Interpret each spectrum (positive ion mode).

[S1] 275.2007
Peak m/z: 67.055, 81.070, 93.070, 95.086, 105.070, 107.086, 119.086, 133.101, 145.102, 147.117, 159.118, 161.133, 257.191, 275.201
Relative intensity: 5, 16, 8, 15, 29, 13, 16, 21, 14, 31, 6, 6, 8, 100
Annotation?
Ion formula C18H27O2+; adduct and structure open. Likely class: Fatty Acyls. (p = 1.00). RT 202 s.
Peak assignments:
- 67.055 C5H7+
- 81.070 C6H9+
- 93.070 C7H9+
- 95.086 C7H11+
- 105.070 C8H9+
- 107.086 C8H11+
- 119.086 C9H11+
- 133.101 C10H13+
- 145.102 C11H13+
- 147.117 C11H15+
- 159.118 C12H15+
- 161.133 C12H17+
- 257.191 C18H25O+
- 275.201 C18H27O2+ precursor

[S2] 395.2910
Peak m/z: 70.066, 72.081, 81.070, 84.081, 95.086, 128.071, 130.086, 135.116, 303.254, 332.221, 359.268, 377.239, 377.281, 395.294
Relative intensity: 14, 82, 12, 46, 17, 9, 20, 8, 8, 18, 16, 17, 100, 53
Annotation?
Ion formula C22H39N2O4+; adduct and structure open. (p = 0.99). RT 201 s.
Peak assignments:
- 70.066 C4H8N+
- 72.081 C4H10N+
- 81.070 C6H9+
- 84.081 C5H10N+
- 95.086 C7H11+
- 128.071 C6H10NO2+
- 130.086 C6H12NO2+
- 303.254 C17H35O4+
- 332.221 C20H30NO3+
- 377.281 C22H37N2O3+
- 395.294 C22H39N2O4+ precursor

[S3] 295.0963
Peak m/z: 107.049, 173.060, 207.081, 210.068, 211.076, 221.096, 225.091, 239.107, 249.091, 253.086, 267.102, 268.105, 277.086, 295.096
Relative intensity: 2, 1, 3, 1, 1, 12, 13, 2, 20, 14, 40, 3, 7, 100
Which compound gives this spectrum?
Ion formula C18H15O4+; adduct and structure open. (p = 1.00). RT 204 s.
Peak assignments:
- 107.049 C7H7O+
- 207.081 C15H11O+
- 221.096 C16H13O+
- 225.091 C15H13O2+
- 239.107 C16H15O2+
- 249.091 C17H13O2+
- 253.086 C16H13O3+
- 267.102 C17H15O3+
- 277.086 C18H13O3+
- 295.096 C18H15O4+ precursor

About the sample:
Sample origin: Mus musculus
Acquired on: Q Exactive
Latitude and longitude as deposited: 40.10 N, 107.25 W
Time: day 62
Treatment: heat-killed Mycobacterium vaccae immunization (vs vehicle)
Social defeat: SHC
Method: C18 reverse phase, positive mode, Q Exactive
Strain: C57BL/6N
Setting: chronic disruption of rhythms
Material: feces
Project: ONR Primary - Stool
Keywords: GNPS, stool, sleep, metabolomics
MassIVE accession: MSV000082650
